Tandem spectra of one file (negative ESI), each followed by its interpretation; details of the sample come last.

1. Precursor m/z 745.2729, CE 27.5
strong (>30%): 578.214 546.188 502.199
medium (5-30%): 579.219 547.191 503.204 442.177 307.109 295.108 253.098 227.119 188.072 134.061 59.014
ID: Unassigned.

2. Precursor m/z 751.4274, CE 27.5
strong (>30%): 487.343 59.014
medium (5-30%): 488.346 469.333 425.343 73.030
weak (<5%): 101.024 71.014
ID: Ion formula C40H63O13-; adduct and structure open.
Annotated peaks: 59.014 = C2H3O2-; 73.030 = C3H5O2-; 101.024 = C4H5O3-; 425.343 = C29H45O2-; 469.333 = C30H45O4-; 487.343 = C30H47O5-

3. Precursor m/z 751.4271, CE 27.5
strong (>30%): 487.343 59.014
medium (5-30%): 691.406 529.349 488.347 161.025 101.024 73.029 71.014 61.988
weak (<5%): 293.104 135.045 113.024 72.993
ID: Ion formula C40H63O13-; adduct and structure open.
Annotated peaks: 59.014 = C2H3O2-; 71.014 = C3H3O2-; 72.993 = C2HO3-; 73.029 = C3H5O2-; 101.024 = C4H5O3-; 135.045 = C8H7O2-; 161.025 = C9H5O3-; 487.343 = C30H47O5-; 691.406 = C38H59O11- loss of C2H4O2

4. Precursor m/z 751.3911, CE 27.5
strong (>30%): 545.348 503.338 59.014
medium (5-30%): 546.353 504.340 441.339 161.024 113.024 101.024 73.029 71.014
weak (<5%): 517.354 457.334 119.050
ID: C39H59O14-; most likely C39H60O14 as [M-H]-. No structure assigned.
Annotated peaks: 59.014 = C2H3O2-; 71.014 = C3H3O2-; 73.029 = C3H5O2-; 101.024 = C4H5O3-; 113.024 = C5H5O3-; 161.024 = C9H5O3-; 441.339 = C29H45O3-; 503.338 = C30H47O6-; 517.354 = C31H49O6-; 545.348 = C32H49O7-

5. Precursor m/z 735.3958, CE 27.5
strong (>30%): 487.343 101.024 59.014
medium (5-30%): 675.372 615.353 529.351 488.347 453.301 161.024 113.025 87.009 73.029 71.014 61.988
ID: Ion formula C39H59O13-; adduct and structure open.
Annotated peaks: 59.014 = C2H3O2-; 71.014 = C3H3O2-; 73.029 = C3H5O2-; 87.009 = C3H3O3-; 101.024 = C4H5O3-; 113.025 = C5H5O3-; 161.024 = C9H5O3-; 453.301 = C29H41O4-; 487.343 = C30H47O5-

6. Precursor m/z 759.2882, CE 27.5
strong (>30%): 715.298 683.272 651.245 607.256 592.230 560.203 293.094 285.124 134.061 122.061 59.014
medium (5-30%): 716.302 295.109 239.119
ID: C39H43N4O12-; most likely C39H44N4O12 as [M-H]-. No structure assigned. Likely class: Tetrapyrroles and derivatives.
Annotated peaks: 59.014 = C2H3O2-; 122.061 = C7H8NO-; 134.061 = C8H8NO-; 239.119 = C15H15N2O-; 285.124 = C16H17N2O3-; 293.094 = C17H13N2O3-; 295.109 = C17H15N2O3-; 560.203 = C27H32N2O11-•; 592.230 = C31H34N3O9-; 651.245 = C35H39O12-; 683.272 = C37H39N4O9- loss of C2H4O3; 715.298 = C38H43N4O10- loss of CO2

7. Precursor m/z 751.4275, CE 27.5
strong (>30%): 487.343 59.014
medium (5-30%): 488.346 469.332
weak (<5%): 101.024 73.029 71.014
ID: Ion formula C40H63O13-; adduct and structure open.
Annotated peaks: 59.014 = C2H3O2-; 73.029 = C3H5O2-; 487.343 = C30H47O5-

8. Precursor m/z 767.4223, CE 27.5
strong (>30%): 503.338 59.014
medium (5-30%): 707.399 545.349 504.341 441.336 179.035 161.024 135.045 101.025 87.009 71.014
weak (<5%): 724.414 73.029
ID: Ion formula C40H63O14-; adduct and structure open.
Annotated peaks: 59.014 = C2H3O2-; 71.014 = C3H3O2-; 73.029 = C3H5O2-; 87.009 = C3H3O3-; 101.025 = C4H5O3-; 135.045 = C8H7O2-; 161.024 = C9H5O3-; 179.035 = C9H7O4-; 503.338 = C30H47O6-; 545.349 = C32H49O7-

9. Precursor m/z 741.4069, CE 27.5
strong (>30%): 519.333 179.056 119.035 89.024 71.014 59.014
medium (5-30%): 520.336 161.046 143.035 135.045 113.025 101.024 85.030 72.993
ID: C38H61O14-; most likely C36H58O12 as [M+CH3COO]-. No structure assigned.
Annotated peaks: 59.014 = C2H3O2-; 71.014 = C3H3O2-; 72.993 = C2HO3-; 85.030 = C4H5O2-; 89.024 = C3H5O3-; 101.024 = C4H5O3-; 113.025 = C5H5O3-; 119.035 = C4H7O4-; 135.045 = C8H7O2-; 143.035 = C6H7O4-; 161.046 = C6H9O5-; 179.056 = C6H11O6-; 519.333 = C30H47O7-

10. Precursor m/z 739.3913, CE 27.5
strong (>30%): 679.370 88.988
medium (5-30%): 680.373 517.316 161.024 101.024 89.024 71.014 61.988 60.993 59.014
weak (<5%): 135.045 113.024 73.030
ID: Ion formula C38H59O14-; adduct and structure open.
Annotated peaks: 59.014 = C2H3O2-; 60.993 = CHO3-; 71.014 = C3H3O2-; 88.988 = C2HO4-; 89.024 = C3H5O3-; 101.024 = C4H5O3-; 113.024 = C5H5O3-; 135.045 = C8H7O2-; 161.024 = C9H5O3-; 679.370 = C36H55O12- loss of C2H4O2

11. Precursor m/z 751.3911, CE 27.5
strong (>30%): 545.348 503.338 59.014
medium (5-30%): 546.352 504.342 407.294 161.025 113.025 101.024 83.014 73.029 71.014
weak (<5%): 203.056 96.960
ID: C39H59O14-; most likely C39H60O14 as [M-H]-. No structure assigned.
Annotated peaks: 59.014 = C2H3O2-; 71.014 = C3H3O2-; 73.029 = C3H5O2-; 83.014 = C4H3O2-; 101.024 = C4H5O3-; 113.025 = C5H5O3-; 161.025 = C9H5O3-; 203.056 = C8H11O6-; 503.338 = C30H47O6-; 545.348 = C32H49O7-

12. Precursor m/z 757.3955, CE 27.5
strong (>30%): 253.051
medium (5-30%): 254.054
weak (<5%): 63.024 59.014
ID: Unknown.

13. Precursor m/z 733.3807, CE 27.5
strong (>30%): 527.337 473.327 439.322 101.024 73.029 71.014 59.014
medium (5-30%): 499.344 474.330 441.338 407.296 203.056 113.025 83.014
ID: Ion formula C39H57O13-; adduct and structure open.
Annotated peaks: 59.014 = C2H3O2-; 71.014 = C3H3O2-; 73.029 = C3H5O2-; 83.014 = C4H3O2-; 101.024 = C4H5O3-; 113.025 = C5H5O3-; 203.056 = C8H11O6-; 407.296 = C28H39O2-; 439.322 = C29H43O3-; 441.338 = C29H45O3-; 473.327 = C29H45O5-; 499.344 = C31H47O5-

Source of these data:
Study organism: Perilla frutescens
MS platform: Q Exactive
Data set: Reference metabolome of Perilla frutescens, several tissues, redundant spectra removed
